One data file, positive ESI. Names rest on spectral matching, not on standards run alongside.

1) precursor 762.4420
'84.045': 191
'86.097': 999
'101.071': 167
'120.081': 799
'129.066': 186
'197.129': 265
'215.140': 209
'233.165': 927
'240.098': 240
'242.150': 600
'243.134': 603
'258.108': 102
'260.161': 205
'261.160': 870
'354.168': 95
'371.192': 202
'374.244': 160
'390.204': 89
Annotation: Ion C37H60N7O10+, likely [M+H]+ of C37H59N7O10; structure open. Confidence 0.96. RT = 2.6 min.
Fragment ions: 84.045 = C4H6NO+; 86.097 = C5H12N+; 101.071 = C4H9N2O+; 120.081 = C8H10N+; 129.066 = C5H9N2O2+; 197.129 = C10H17N2O2+; 215.140 = C10H19N2O3+; 233.165 = C14H21N2O+; 240.098 = C10H14N3O4+; 242.150 = C11H20N3O3+; 243.134 = C11H19N2O4+; 258.108 = C10H16N3O5+; 260.161 = C11H22N3O4+; 261.160 = C15H21N2O2+; 354.168 = C17H20N7O2+; 374.244 = C21H32N3O3+

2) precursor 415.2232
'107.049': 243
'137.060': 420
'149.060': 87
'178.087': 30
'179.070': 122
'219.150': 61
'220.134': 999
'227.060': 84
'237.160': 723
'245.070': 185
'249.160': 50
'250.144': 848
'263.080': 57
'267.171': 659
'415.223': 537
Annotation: Ion C23H31N2O5+, likely [M+H]+ of C23H30N2O5; structure open. Confidence 0.99. RT = 2.6 min.
Fragment ions: 107.049 = C7H7O+; 137.060 = C8H9O2+; 149.060 = C9H9O2+; 179.070 = C10H11O3+; 219.150 = C13H19N2O+; 220.134 = C13H18NO2+; 237.160 = C13H21N2O2+; 249.160 = C14H21N2O2+; 250.144 = C14H20NO3+; 267.171 = C14H23N2O3+; 415.223 = C23H31N2O5+ (precursor)
Possible structures for C23H30N2O5 [M+H]+ (probability): COc1cc(CCC(=O)NCCCCNC(=O)CCc2ccc(O)cc2)ccc1O (in silico) (20%); none of these (80%)

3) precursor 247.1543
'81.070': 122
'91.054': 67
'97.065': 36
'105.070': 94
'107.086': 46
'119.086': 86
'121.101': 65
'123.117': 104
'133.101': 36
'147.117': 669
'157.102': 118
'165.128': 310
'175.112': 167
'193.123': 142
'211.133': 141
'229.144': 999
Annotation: Ion C12H23O5+, likely [M+H]+ of C12H22O5; structure open. Confidence 1.00. RT = 2.6 min.
Fragment ions: 81.070 = C6H9+; 91.054 = C7H7+; 105.070 = C8H9+; 107.086 = C8H11+; 119.086 = C9H11+; 121.101 = C9H13+; 123.117 = C9H15+; 147.117 = C11H15+; 157.102 = C12H13+ loss of H10O5; 165.128 = C11H17O+ loss of CH6O4; 175.112 = C12H15O+ loss of H8O4; 193.123 = C12H17O2+ loss of 3 H2O; 211.133 = C12H19O3+ loss of 2 H2O; 229.144 = C12H21O4+ loss of H2O
Possible structures for C12H22O5 [M+H]+ (probability): 3-hydroxydodecanedioic acid, O=C(O)CCCCCCCCC(O)CC(=O)O (43%); 6-hydroxydodecanedioic acid, O=C(O)CCCCCC(O)CCCCC(=O)O (8%); 5-hydroxydodecanedioic acid, O=C(O)CCCCCCC(O)CCCC(=O)O (5%); none of these (44%)

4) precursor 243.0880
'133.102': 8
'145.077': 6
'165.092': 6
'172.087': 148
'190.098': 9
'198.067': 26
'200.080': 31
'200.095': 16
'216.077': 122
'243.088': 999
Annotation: Neutral formula C12H10N4O2 ([M+H]+); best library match lumichrome, SMILES Cc1cc2nc3[nH]c(=O)[nH]c(=O)c3nc2cc1C. RT = 2.6 min.
Fragment ions: 172.087 = C10H10N3+ loss of C2HNO2; 198.067 = C11H8N3O+ loss of CH3NO; 216.077 = C11H10N3O2+ loss of HCN; 243.088 = C12H11N4O2+ (precursor)

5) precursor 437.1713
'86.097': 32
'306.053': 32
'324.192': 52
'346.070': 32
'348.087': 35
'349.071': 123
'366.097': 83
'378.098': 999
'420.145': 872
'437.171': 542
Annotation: Level 4: C24H25N2O6+. RT = 2.5 min.
Fragment ions: 349.071 = C20H13O6+ loss of C4H12N2; 366.097 = C20H16NO6+ loss of C4H9N; 378.098 = C21H16NO6+ loss of C3H9N; 420.145 = C24H22NO6+ loss of NH3; 437.171 = C24H25N2O6+ (precursor)

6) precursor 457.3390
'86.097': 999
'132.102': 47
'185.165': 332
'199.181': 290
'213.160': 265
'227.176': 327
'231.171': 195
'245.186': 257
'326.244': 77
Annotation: Ion C23H45N4O5+, likely [M+H]+ of C23H44N4O5; structure open. Confidence 0.97. RT = 2.5 min.
Fragment ions: 86.097 = C5H12N+; 132.102 = C6H14NO2+; 185.165 = C10H21N2O+; 199.181 = C11H23N2O+; 213.160 = C11H21N2O2+; 227.176 = C12H23N2O2+; 231.171 = C11H23N2O3+; 245.186 = C12H25N2O3+; 326.244 = C17H32N3O3+

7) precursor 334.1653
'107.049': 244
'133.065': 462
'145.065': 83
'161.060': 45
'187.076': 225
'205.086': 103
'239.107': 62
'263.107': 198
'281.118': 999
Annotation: The ion is C18H24NO5+. Confidence 1.00. RT = 2.5 min.
Fragment ions: 107.049 = C7H7O+; 133.065 = C9H9O+; 145.065 = C10H9O+; 161.060 = C10H9O2+; 187.076 = C12H11O2+; 205.086 = C12H13O3+; 239.107 = C16H15O2+ loss of C2H9NO3; 263.107 = C18H15O2+ loss of H9NO3; 281.118 = C18H17O3+ loss of 2 H2O + NH3

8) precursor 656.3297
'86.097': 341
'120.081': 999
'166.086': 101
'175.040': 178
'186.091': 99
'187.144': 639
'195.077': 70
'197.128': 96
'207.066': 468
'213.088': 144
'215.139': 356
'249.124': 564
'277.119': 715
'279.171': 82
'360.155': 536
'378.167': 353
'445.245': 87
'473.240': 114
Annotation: Ion C33H46N5O9+, likely [M+H]+ of C33H45N5O9; structure open. Likely class: Carboxylic acids and derivatives. Confidence 0.97. RT = 2.6 min.
Fragment ions: 86.097 = C5H12N+; 120.081 = C8H10N+; 166.086 = C9H12NO2+; 175.040 = C10H7O3+; 186.091 = C12H12NO+; 187.144 = C9H19N2O2+; 195.077 = C9H11N2O3+; 197.128 = C10H17N2O2+; 207.066 = C11H11O4+; 215.139 = C10H19N2O3+; 249.124 = C13H17N2O3+; 277.119 = C14H17N2O4+; 279.171 = C15H23N2O3+; 360.155 = C18H22N3O5+; 378.167 = C18H24N3O6+; 473.240 = C24H33N4O6+
Possible structures for C33H45N5O9 [M+H]+ (probability): CCC(C)C(NC(=O)C(NC(=O)C(CCC(=O)O)NC(=O)C(N)Cc1ccccc1)C(C)O)C(=O)NC(Cc1ccccc1)C(=O)O (in silico) (7%); CC(C)CC(NC(=O)C(NC(=O)C(CCC(=O)O)NC(=O)C(N)Cc1ccccc1)C(C)O)C(=O)NC(Cc1ccccc1)C(=O)O (in silico) (6%); none of these (87%)

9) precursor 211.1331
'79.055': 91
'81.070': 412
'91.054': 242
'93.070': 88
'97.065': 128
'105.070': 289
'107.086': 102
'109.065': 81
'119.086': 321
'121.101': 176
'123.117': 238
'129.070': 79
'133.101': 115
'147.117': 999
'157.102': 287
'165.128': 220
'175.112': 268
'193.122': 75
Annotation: The ion is C12H19O3+. Possibly formed in the source. Confidence 1.00. RT = 2.6 min.
Fragment ions: 79.055 = C6H7+; 81.070 = C6H9+; 91.054 = C7H7+; 93.070 = C7H9+; 97.065 = C6H9O+; 105.070 = C8H9+; 107.086 = C8H11+; 109.065 = C7H9O+; 119.086 = C9H11+ loss of C3H8O3; 121.101 = C9H13+ loss of C3H6O3; 123.117 = C9H15+ loss of C3H4O3; 129.070 = C10H9+ loss of C2H10O3; 133.101 = C10H13+ loss of C2H6O3; 147.117 = C11H15+ loss of CH2O2 + H2O; 157.102 = C12H13+ loss of 3 H2O; 165.128 = C11H17O+ loss of CH2O2; 175.112 = C12H15O+ loss of 2 H2O; 193.122 = C12H17O2+ loss of H2O

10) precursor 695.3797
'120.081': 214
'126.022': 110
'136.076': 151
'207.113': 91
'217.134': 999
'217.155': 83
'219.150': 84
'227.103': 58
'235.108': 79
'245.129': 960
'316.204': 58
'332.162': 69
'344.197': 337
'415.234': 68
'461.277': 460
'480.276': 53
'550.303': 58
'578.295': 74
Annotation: Ion C36H51N6O8+, likely [M+H]+ of C36H50N6O8; structure open. Confidence 0.97. RT = 2.6 min.
Fragment ions: 120.081 = C8H10N+; 136.076 = C8H10NO+; 207.113 = C11H15N2O2+; 217.134 = C13H17N2O+; 217.155 = C10H21N2O3+; 219.150 = C13H19N2O+; 227.103 = C10H15N2O4+; 235.108 = C12H15N2O3+; 245.129 = C14H17N2O2+; 332.162 = C17H22N3O4+; 344.197 = C19H26N3O3+; 461.277 = C24H37N4O5+; 480.276 = C29H38NO5+; 550.303 = C30H40N5O5+
Possible structures for C36H50N6O8 [M+H]+ (probability): CC(NC(=O)C(N)Cc1ccc(O)cc1)C(=O)N1CCCC1C(=O)NC(Cc1ccccc1)C(=O)NC(C(=O)NC(C(=O)O)C(C)C)C(C)C (in silico) (22%); none of these (78%)

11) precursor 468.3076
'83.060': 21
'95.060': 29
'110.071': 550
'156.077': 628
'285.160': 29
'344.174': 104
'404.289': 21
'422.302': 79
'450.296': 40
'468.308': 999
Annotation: Ion C24H42N3O6+, likely [M+H]+ of C24H41N3O6; structure open. Confidence 0.95. RT = 2.6 min.
Fragment ions: 95.060 = C5H7N2+; 110.071 = C5H8N3+; 156.077 = C6H10N3O2+; 422.302 = C23H40N3O4+ loss of CH2O2; 450.296 = C24H40N3O5+ loss of H2O; 468.308 = C24H42N3O6+ (precursor)

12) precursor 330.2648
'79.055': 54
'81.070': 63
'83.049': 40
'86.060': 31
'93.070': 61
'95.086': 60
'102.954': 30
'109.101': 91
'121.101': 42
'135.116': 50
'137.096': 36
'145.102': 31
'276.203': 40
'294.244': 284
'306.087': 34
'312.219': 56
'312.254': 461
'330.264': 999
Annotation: The ion is C18H36NO4+. Confidence 1.00. RT = 2.6 min.
Fragment ions: 79.055 = C6H7+; 81.070 = C6H9+; 83.049 = C5H7O+; 86.060 = C4H8NO+; 93.070 = C7H9+; 95.086 = C7H11+; 109.101 = C8H13+; 121.101 = C9H13+; 135.116 = C10H15+; 137.096 = C9H13O+; 145.102 = C11H13+; 294.244 = C18H32NO2+ loss of 2 H2O; 312.254 = C18H34NO3+ loss of H2O; 330.264 = C18H36NO4+ (precursor)

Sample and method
Species: Mus musculus
Acquired on: Q Exactive
Preparation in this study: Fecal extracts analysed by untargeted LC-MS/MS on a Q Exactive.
Treatment: vehicle
Material: feces
Medium: normal chow diet
Project: BSH diet mouse fecal QE
Tags: bile, bile salt hydrolase, diet, fecal
MassIVE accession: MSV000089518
